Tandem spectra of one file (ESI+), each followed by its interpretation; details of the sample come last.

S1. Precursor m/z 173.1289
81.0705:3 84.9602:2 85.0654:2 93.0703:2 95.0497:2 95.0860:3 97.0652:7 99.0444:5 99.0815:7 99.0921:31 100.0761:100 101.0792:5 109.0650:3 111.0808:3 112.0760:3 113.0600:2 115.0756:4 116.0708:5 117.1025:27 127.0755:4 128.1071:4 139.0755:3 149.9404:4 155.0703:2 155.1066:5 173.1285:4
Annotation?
Ion C8H17N2O2+, likely [M+H]+ of C8H16N2O2; structure open. Eluted at 39 s.
Ranked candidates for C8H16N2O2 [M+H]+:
N-[2-(propanoylamino)ethyl]propanamide, CCC(=O)NCCNC(=O)CC (0.52)
none of these (0.48)
Fragment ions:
173.1285 = C8H17N2O2+ precursor
117.1025 = C5H13N2O+ (C3H4O lost)
116.0708 = C5H10NO2+ (C3H7N lost)
100.0761 = C5H10NO+ (C3H7NO lost)
99.0921 = C5H11N2+ (C3H6O2 lost)
99.0444 = C5H7O2+ (C3H10N2 lost)
97.0652 = C6H9O+ (C2H8N2O lost)

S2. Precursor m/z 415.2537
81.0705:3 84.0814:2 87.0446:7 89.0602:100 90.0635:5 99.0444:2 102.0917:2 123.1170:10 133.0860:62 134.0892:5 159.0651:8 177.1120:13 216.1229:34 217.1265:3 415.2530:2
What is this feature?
Composition C18H39O10+; not identified further. Class: Organooxygen compounds. Eluted at 129 s.
Fragment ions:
415.2530 = C18H39O10+ precursor
177.1120 = C8H17O4+
159.0651 = C7H11O4+
133.0860 = C6H13O3+
123.1170 = C9H15+
89.0602 = C4H9O2+
87.0446 = C4H7O2+

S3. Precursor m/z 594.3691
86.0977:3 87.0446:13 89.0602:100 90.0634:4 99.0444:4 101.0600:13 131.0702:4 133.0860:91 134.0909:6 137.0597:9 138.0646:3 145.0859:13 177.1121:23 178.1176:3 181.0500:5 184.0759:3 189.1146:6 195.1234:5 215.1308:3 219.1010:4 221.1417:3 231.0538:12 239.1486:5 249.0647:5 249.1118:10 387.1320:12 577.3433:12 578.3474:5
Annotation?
Ion C25H56NO14+, likely [M+NH4]+ of C25H52O14; structure open. Eluted at 140 s.
Ranked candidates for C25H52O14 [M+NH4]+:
OCCOCCOCCOCCOCCOCCOCC(O)COCCOCCOCCOCCOCCO (in silico) (0.07)
OCCOCCOCCOCCOCCOCCOCCOCCOCCOCCOCCOCC(O)CO (in silico) (0.05)
COC(O)COCCOCCOCCOCCOCCOCCOCCOCCOCCOCCOCCO (0.04)
OCCOCCOCCOCCOCCOCCOCCOCC(O)COCCOCCOCCOCCO (in silico) (0.03)
none of these (0.81)
Fragment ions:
577.3433 = C25H53O14+ (NH3 lost)
249.1118 = C14H17O4+
239.1486 = C10H23O6+
195.1234 = C8H19O5+
181.0500 = C9H9O4+
177.1121 = C8H17O4+
145.0859 = C7H13O3+
137.0597 = C8H9O2+
133.0860 = C6H13O3+
101.0600 = C5H9O2+
99.0444 = C5H7O2+
89.0602 = C4H9O2+
87.0446 = C4H7O2+

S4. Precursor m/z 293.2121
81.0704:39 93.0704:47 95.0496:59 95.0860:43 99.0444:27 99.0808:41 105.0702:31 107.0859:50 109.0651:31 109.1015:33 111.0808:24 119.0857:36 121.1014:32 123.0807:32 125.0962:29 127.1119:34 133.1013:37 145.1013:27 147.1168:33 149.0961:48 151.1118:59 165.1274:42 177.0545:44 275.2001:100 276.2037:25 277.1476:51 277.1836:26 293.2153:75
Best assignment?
Unassigned. Eluted at 253 s.

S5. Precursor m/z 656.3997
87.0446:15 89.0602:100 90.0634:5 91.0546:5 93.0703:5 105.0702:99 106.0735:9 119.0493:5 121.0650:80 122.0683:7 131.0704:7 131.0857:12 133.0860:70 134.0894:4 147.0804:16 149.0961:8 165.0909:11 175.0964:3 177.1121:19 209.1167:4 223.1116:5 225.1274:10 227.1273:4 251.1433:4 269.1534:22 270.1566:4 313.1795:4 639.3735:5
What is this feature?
Ion C34H58NO11+, likely [M+NH4]+ of C34H54O11; structure open. Eluted at 292 s.
Ranked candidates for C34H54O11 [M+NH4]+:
CC(c1ccccc1)c1ccc(OCCOCCOCCOCCOCCOCCOCCOCCOCCOCCO)cc1 (in silico) (0.08)
CC(c1ccccc1)c1ccccc1OCCOCCOCCOCCOCCOCCOCCOCCOCCOCCO (in silico) (0.03)
none of these (0.89)
Fragment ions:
639.3735 = C34H55O11+ (NH3 lost)
269.1534 = C18H21O2+
251.1433 = C18H19O+
227.1273 = C12H19O4+
225.1274 = C16H17O+
223.1116 = C16H15O+
209.1167 = C12H17O3+
177.1121 = C8H17O4+
165.0909 = C10H13O2+
149.0961 = C10H13O+
147.0804 = C10H11O+
133.0860 = C6H13O3+
131.0857 = C10H11+
131.0704 = C6H11O3+
121.0650 = C8H9O+
119.0493 = C8H7O+
105.0702 = C8H9+
93.0703 = C7H9+
91.0546 = C7H7+
89.0602 = C4H9O2+
87.0446 = C4H7O2+

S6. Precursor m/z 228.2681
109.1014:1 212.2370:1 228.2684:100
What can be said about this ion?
Composition C15H34N+; not identified further. Eluted at 292 s.
Fragment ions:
228.2684 = C15H34N+ precursor
212.2370 = C14H30N+ (CH4 lost)

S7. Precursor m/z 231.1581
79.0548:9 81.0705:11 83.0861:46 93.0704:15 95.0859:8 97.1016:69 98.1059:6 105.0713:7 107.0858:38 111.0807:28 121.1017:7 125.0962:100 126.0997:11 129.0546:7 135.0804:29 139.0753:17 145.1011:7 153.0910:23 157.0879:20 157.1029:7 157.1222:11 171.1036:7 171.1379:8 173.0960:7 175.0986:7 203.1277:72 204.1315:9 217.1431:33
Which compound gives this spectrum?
Ion C12H23O4+, likely [M+H]+ of C12H22O4; structure open. Eluted at 299 s.
Fragment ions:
217.1431 = C11H21O4+ (CH2 lost)
203.1277 = C10H19O4+ (C2H4 lost)
171.1379 = C10H19O2+ (C2H4O2 lost)
157.1222 = C9H17O2+ (C3H6O2 lost)
153.0910 = C9H13O2+ (C3H10O2 lost)
145.1011 = C11H13+ (CH10O4 lost)
129.0546 = C6H9O3+ (C6H14O lost)
121.1017 = C9H13+ (C3H10O4 lost)
111.0807 = C7H11O+ (C5H12O3 lost)
107.0858 = C8H11+ (C4H12O4 lost)
97.1016 = C7H13+ (C5H10O4 lost)
95.0859 = C7H11+ (C5H12O4 lost)
93.0704 = C7H9+ (C5H14O4 lost)
83.0861 = C6H11+ (C6H12O4 lost)
81.0705 = C6H9+ (C6H14O4 lost)
79.0548 = C6H7+ (C6H16O4 lost)

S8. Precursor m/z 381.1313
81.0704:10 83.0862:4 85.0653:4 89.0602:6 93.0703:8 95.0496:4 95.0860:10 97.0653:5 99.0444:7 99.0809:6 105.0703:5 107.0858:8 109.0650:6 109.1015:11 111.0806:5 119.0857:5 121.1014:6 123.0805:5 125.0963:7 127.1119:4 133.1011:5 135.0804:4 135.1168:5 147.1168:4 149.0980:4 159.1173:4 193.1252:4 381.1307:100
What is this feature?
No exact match. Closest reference: Gibberellin A4&A7, C=C1CC23CC1CCC2C12C=CC(O)C(C)(C(=O)O1)C2C3C(=O)O ([M+Na]+ 353.1359), shifted by +27.9949 (+CO). So [M+Na]+ of C20H22O6. The formula is firmer than the structure. Eluted at 304 s.
Fragment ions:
381.1307 = C20H22NaO6+ precursor
159.1173 = C12H15+
147.1168 = C11H15+
135.1168 = C10H15+
133.1011 = C10H13+
121.1014 = C9H13+
119.0857 = C9H11+
111.0806 = C7H11O+
109.1015 = C8H13+
109.0650 = C7H9O+
107.0858 = C8H11+
105.0703 = C8H9+
99.0809 = C6H11O+
99.0444 = C5H7O2+
97.0653 = C6H9O+
95.0860 = C7H11+
95.0496 = C6H7O+
93.0703 = C7H9+
89.0602 = C4H9O2+
85.0653 = C5H9O+
83.0862 = C6H11+
81.0704 = C6H9+

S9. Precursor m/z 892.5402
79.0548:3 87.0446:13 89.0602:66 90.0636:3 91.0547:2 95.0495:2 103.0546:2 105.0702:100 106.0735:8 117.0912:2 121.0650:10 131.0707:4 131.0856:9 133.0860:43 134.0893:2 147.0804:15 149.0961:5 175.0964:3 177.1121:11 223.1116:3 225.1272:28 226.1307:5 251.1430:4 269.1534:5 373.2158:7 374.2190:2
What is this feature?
Ion C48H78NO14+, likely [M+NH4]+ of C48H74O14; structure open. Eluted at 319 s.
Ranked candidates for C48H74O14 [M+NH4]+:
CC(c1ccccc1)c1ccc(OCCOCCOCCOCCOCCOCCOCCOCCOCCOCCOCCOCCOCCO)c(C(C)c2ccccc2)c1 (0.30)
none of these (0.70)
Fragment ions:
373.2158 = C26H29O2+
269.1534 = C18H21O2+
225.1272 = C16H17O+
149.0961 = C10H13O+
147.0804 = C10H11O+
131.0856 = C10H11+
121.0650 = C8H9O+
105.0702 = C8H9+
87.0446 = C4H7O2+

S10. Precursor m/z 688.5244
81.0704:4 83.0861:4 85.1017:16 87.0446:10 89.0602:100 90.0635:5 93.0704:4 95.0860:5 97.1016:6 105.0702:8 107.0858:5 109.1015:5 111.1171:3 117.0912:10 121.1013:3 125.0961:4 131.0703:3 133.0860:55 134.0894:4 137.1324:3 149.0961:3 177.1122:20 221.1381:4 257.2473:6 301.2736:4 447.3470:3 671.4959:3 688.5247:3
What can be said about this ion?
Ion C34H74NO12+, likely [M+NH4]+ of C34H70O12; structure open. Class: Organooxygen compounds. Eluted at 330 s.
Ranked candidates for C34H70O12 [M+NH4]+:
CCCCCCCCCCCCOCCOCCOCCOCCOCCOCCOCCOCCOCCOCCOCCO (0.50)
none of these (0.50)
Fragment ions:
688.5247 = C34H74NO12+ precursor
257.2473 = C16H33O2+
177.1122 = C8H17O4+
133.0860 = C6H13O3+
117.0912 = C6H13O2+
109.1015 = C8H13+
107.0858 = C8H11+
105.0702 = C8H9+
97.1016 = C7H13+
95.0860 = C7H11+
89.0602 = C4H9O2+
87.0446 = C4H7O2+
85.1017 = C6H13+

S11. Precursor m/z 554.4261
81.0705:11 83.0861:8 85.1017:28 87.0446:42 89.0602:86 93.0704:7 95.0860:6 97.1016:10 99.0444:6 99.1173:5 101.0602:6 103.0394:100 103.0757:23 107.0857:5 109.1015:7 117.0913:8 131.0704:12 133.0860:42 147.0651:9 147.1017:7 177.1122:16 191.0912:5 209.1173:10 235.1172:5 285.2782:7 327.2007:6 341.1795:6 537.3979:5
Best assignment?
Best ion formula, uncertain: C28H60NO9+. Eluted at 344 s.
Fragment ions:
327.2007 = C14H31O8+
285.2782 = C18H37O2+
235.1172 = C10H19O6+
209.1173 = C12H17O3+
191.0912 = C8H15O5+
177.1122 = C8H17O4+
147.1017 = C7H15O3+
147.0651 = C6H11O4+
133.0860 = C6H13O3+
131.0704 = C6H11O3+
117.0913 = C6H13O2+
109.1015 = C8H13+
107.0857 = C8H11+
103.0757 = C5H11O2+
103.0394 = C4H7O3+
101.0602 = C5H9O2+
99.1173 = C7H15+
99.0444 = C5H7O2+
97.1016 = C7H13+
95.0860 = C7H11+
93.0704 = C7H9+
89.0602 = C4H9O2+
87.0446 = C4H7O2+
85.1017 = C6H13+
83.0861 = C6H11+
81.0705 = C6H9+

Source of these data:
Listed for the study as a whole: Homo sapiens, environmental samples
Mass spectrometer: Orbitrap (Q-Exactive)
Study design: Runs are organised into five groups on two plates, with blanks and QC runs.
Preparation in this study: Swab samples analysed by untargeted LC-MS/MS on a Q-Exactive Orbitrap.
Material: swab
